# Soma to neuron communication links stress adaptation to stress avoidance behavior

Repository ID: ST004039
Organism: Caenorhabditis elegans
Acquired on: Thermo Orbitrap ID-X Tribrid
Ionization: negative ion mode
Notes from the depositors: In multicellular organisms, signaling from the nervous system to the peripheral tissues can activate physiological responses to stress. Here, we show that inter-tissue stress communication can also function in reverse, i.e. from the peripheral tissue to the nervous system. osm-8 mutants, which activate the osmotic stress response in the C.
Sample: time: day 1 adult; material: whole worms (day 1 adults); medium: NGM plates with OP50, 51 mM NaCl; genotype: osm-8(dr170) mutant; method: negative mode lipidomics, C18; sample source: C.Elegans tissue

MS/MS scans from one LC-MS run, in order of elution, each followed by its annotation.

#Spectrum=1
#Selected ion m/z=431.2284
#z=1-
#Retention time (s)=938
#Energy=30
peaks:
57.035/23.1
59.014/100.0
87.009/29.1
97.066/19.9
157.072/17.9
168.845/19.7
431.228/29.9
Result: Ion formula C21H35O9-; adduct and structure open.
Annotated peaks: 57.035: C3H5O-; 59.014: C2H3O2-; 87.009: C3H3O3-; 97.066: C6H9O-; 431.228: C21H35O9- (precursor)

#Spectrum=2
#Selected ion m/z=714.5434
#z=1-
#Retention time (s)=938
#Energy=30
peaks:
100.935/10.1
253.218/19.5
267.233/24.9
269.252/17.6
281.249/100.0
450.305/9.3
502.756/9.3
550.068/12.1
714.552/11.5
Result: Ion C40H77NO7P-, likely [M-H]- of C40H78NO7P; structure open. Class: Glycerophospholipids.
Annotated peaks: 253.218: C16H29O2-; 267.233: C17H31O2-; 281.249: C18H33O2-; 714.552: C40H77NO7P- (precursor)

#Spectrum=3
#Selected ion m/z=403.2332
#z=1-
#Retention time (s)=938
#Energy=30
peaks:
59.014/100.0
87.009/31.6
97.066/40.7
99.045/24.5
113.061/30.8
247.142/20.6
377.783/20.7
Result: Ion formula C20H35O8-; adduct and structure open.
Annotated peaks: 59.014: C2H3O2-; 87.009: C3H3O3-; 97.066: C6H9O-; 99.045: C5H7O2-; 113.061: C6H9O2-

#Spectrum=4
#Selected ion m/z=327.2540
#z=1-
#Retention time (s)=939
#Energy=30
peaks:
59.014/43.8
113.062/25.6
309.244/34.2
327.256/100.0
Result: Ion formula C19H35O4-; adduct and structure open.
Annotated peaks: 59.014: C2H3O2-; 113.062: C6H9O2-; 309.244: C19H33O3- loss of H2O; 327.256: C19H35O4- (precursor)

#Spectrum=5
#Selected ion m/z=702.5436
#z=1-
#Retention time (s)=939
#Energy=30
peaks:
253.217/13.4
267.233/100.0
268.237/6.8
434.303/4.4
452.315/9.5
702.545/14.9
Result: Ion C39H77NO7P-, likely [M-H]- of C39H78NO7P; structure open. Class: Glycerophospholipids.
Annotated peaks: 253.217: C16H29O2-; 267.233: C17H31O2-; 452.315: C22H47NO6P-; 702.545: C39H77NO7P- (precursor)

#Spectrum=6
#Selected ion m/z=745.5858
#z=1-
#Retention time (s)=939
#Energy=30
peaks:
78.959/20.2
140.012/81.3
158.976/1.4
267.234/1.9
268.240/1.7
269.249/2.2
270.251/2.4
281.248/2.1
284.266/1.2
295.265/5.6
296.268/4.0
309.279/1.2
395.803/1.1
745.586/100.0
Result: Lipid PE-Cer 39:1;O3 (C41H83N2O7P, [M-H]-); chains and positions are not fixed.
Annotated peaks: 78.959: O3P-; 140.012: C2H7NO4P-; 745.586: C41H82N2O7P- (precursor)

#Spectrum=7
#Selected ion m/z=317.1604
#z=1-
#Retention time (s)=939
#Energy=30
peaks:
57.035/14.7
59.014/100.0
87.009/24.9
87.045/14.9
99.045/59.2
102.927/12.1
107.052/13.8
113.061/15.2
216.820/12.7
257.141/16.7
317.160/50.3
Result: Ion formula C15H25O7-; adduct and structure open.
Annotated peaks: 57.035: C3H5O-; 59.014: C2H3O2-; 87.009: C3H3O3-; 87.045: C4H7O2-; 99.045: C5H7O2-; 113.061: C6H9O2-; 317.160: C15H25O7- (precursor)

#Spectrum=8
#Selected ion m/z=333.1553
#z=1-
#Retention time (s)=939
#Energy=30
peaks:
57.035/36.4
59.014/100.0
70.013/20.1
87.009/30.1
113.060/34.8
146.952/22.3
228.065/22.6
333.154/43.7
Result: Ion formula C15H25O8-; adduct and structure open.
Annotated peaks: 57.035: C3H5O-; 59.014: C2H3O2-; 87.009: C3H3O3-; 113.060: C6H9O2-; 333.154: C15H25O8- (precursor)

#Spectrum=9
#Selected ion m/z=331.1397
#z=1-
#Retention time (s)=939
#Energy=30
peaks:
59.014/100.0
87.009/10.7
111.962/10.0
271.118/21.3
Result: Ion formula C15H23O8-; adduct and structure open.
Annotated peaks: 59.014: C2H3O2-; 87.009: C3H3O3-; 271.118: C13H19O6- loss of C2H4O2

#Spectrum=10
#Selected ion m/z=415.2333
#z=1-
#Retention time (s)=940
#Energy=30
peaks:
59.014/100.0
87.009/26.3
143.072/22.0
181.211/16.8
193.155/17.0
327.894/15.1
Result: Ion formula C21H35O8-; adduct and structure open.
Annotated peaks: 59.014: C2H3O2-; 87.009: C3H3O3-; 143.072: C7H11O3-

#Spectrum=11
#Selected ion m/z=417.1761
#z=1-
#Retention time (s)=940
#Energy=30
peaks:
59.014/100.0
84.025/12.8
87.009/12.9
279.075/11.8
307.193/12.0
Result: Ion formula C19H29O10-; adduct and structure open.
Annotated peaks: 59.014: C2H3O2-; 87.009: C3H3O3-

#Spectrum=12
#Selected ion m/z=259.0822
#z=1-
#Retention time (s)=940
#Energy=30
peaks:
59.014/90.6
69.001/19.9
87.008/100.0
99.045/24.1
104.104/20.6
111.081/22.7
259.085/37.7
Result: Ion formula C11H15O7-; adduct and structure open.
Annotated peaks: 59.014: C2H3O2-; 87.008: C3H3O3-; 99.045: C5H7O2-; 111.081: C7H11O-; 259.085: C11H15O7- (precursor)

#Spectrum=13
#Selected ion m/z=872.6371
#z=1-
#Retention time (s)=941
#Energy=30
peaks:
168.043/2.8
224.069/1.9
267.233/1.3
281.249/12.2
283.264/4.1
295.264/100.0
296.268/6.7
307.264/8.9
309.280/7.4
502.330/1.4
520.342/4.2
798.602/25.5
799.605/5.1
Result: Level 3: PC 19:1_19:1 | C46H88NO8P | [M+CH3COO]-.
Annotated peaks: 281.249: C18H33O2-; 283.264: C18H35O2-; 295.264: C19H35O2-; 307.264: C20H35O2-; 309.280: C20H37O2-; 520.342: C26H51NO7P-; 798.602: C45H85NO8P- loss of C3H6O2

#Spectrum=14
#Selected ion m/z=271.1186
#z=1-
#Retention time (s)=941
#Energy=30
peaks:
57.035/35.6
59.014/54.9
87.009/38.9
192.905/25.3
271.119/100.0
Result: Ion formula C13H19O6-; adduct and structure open.
Annotated peaks: 57.035: C3H5O-; 59.014: C2H3O2-; 87.009: C3H3O3-; 271.119: C13H19O6- (precursor)

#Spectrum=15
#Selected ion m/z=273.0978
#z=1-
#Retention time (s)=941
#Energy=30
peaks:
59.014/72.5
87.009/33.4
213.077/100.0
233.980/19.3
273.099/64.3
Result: Ion formula C12H17O7-; adduct and structure open.
Annotated peaks: 59.014: C2H3O2-; 87.009: C3H3O3-; 213.077: C10H13O5- loss of C2H4O2; 273.099: C12H17O7- (precursor)

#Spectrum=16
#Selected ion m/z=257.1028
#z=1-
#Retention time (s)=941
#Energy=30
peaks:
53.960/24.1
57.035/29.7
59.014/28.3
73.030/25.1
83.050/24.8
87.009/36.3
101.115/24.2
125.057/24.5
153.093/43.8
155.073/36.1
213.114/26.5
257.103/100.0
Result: Ion formula C12H17O6-; adduct and structure open.
Annotated peaks: 57.035: C3H5O-; 59.014: C2H3O2-; 73.030: C3H5O2-; 83.050: C5H7O-; 87.009: C3H3O3-; 153.093: C9H13O2-; 257.103: C12H17O6- (precursor)

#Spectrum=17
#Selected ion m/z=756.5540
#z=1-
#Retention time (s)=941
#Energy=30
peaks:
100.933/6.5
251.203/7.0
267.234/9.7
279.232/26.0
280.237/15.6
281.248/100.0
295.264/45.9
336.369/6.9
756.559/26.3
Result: Ion C42H79NO8P-, likely [M-H]- of C42H80NO8P; structure open. Class: Glycerophospholipids.
Annotated peaks: 267.234: C17H31O2-; 279.232: C18H31O2-; 281.248: C18H33O2-; 295.264: C19H35O2-; 756.559: C42H79NO8P- (precursor)

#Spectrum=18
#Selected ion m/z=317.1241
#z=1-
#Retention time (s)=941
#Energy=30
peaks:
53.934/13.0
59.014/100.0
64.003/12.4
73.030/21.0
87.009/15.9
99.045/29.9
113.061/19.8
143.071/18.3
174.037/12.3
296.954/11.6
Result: Ion formula C14H21O8-; adduct and structure open.
Annotated peaks: 59.014: C2H3O2-; 73.030: C3H5O2-; 87.009: C3H3O3-; 99.045: C5H7O2-; 113.061: C6H9O2-; 143.071: C7H11O3-

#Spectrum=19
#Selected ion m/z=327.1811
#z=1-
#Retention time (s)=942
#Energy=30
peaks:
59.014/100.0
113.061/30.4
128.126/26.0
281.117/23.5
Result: Ion formula C17H27O6-; adduct and structure open.
Annotated peaks: 59.014: C2H3O2-; 113.061: C6H9O2-

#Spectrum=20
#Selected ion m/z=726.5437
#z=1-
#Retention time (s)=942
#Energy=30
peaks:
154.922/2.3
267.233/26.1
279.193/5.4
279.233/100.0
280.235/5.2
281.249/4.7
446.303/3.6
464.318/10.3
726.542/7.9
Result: Ion C41H77NO7P-, likely [M-H]- of C41H78NO7P; structure open. Class: Glycerophospholipids.
Annotated peaks: 267.233: C17H31O2-; 279.233: C18H31O2-; 281.249: C18H33O2-; 726.542: C41H77NO7P- (precursor)

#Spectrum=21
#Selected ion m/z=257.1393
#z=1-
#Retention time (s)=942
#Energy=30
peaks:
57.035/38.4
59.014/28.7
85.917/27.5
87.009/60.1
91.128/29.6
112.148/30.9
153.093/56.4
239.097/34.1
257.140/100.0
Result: Ion formula C13H21O5-; adduct and structure open.
Annotated peaks: 57.035: C3H5O-; 59.014: C2H3O2-; 87.009: C3H3O3-; 153.093: C9H13O2-; 257.140: C13H21O5- (precursor)

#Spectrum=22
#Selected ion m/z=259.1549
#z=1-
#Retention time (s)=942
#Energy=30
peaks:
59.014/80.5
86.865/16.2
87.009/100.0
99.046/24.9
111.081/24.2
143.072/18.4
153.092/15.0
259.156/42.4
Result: Ion formula C13H23O5-; adduct and structure open.
Annotated peaks: 59.014: C2H3O2-; 87.009: C3H3O3-; 99.046: C5H7O2-; 111.081: C7H11O-; 143.072: C7H11O3-; 153.092: C9H13O2-; 259.156: C13H23O5- (precursor)

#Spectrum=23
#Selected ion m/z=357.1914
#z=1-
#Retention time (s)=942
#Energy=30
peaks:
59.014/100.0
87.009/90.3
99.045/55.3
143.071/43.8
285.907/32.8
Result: Ion formula C18H29O7-; adduct and structure open.
Annotated peaks: 59.014: C2H3O2-; 87.009: C3H3O3-; 99.045: C5H7O2-; 143.071: C7H11O3-

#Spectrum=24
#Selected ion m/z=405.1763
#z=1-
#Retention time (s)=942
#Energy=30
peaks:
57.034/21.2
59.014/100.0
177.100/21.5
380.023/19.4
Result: Ion formula C18H29O10-; adduct and structure open.
Annotated peaks: 57.034: C3H5O-; 59.014: C2H3O2-

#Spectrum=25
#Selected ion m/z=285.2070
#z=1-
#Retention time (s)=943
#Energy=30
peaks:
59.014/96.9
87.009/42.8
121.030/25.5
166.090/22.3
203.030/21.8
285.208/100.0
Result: Ion formula C16H29O4-; adduct and structure open.
Annotated peaks: 59.014: C2H3O2-; 87.009: C3H3O3-; 121.030: C7H5O2-; 285.208: C16H29O4- (precursor)

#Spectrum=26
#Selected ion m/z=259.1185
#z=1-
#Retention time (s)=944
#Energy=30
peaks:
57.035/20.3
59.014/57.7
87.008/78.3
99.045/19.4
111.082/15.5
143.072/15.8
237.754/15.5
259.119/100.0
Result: Ion formula C12H19O6-; adduct and structure open.
Annotated peaks: 57.035: C3H5O-; 59.014: C2H3O2-; 87.008: C3H3O3-; 99.045: C5H7O2-; 111.082: C7H11O-; 143.072: C7H11O3-; 259.119: C12H19O6- (precursor)

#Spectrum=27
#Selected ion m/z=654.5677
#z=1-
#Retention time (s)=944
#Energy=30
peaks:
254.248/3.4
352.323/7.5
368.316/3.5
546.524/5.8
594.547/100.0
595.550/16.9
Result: Ion formula C39H76NO6-; adduct and structure open.
Annotated peaks: 594.547: C37H72NO4- loss of C2H4O2

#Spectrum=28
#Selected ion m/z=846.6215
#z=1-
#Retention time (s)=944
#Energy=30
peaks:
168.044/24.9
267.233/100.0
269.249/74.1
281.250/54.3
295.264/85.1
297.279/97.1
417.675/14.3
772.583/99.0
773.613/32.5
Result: PC 36:1, C44H86NO8P, [M+CH3COO]-; phosphatidylcholine by its class-specific fragments. Sum composition; the individual chains are not resolved.
Annotated peaks: 168.044: C4H11NO4P-; 267.233: C17H31O2-; 269.249: C17H33O2-; 295.264: C19H35O2-

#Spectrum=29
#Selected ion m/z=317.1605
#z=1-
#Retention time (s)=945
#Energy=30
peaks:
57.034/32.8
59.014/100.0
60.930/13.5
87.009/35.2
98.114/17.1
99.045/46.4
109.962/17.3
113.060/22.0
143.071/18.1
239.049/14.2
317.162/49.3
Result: Ion formula C15H25O7-; adduct and structure open.
Annotated peaks: 57.034: C3H5O-; 59.014: C2H3O2-; 87.009: C3H3O3-; 99.045: C5H7O2-; 143.071: C7H11O3-; 317.162: C15H25O7- (precursor)

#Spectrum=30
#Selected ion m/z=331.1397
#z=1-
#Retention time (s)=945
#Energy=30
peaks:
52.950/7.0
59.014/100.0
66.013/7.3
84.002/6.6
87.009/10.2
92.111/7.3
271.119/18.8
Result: Ion formula C15H23O8-; adduct and structure open.
Annotated peaks: 59.014: C2H3O2-; 87.009: C3H3O3-; 271.119: C13H19O6- loss of C2H4O2

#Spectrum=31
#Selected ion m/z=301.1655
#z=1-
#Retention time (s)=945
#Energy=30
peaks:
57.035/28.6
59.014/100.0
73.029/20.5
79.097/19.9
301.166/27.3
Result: Ion formula C15H25O6-; adduct and structure open.
Annotated peaks: 57.035: C3H5O-; 59.014: C2H3O2-; 73.029: C3H5O2-; 301.166: C15H25O6- (precursor)

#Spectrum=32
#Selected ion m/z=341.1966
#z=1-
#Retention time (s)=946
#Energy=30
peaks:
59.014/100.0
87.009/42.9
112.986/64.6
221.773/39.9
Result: Ion formula C18H29O6-; adduct and structure open.
Annotated peaks: 59.014: C2H3O2-; 87.009: C3H3O3-
Candidates for C17H28O4 [M+HCOO]-, with the chance of each: tanacetol B, C=C1CC(OC(C)=O)C=C(C)CCC(C(C)(C)O)CC1O 7%; C=C1CCC=C(COC(C)=O)CCC(C(C)C)C(O)C1O 5%; other 88%

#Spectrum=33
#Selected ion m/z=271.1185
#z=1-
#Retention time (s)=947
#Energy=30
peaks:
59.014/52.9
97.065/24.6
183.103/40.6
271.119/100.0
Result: Ion formula C13H19O6-; adduct and structure open.
Annotated peaks: 59.014: C2H3O2-; 97.065: C6H9O-; 183.103: C10H15O3- loss of C3H4O3; 271.119: C13H19O6- (precursor)
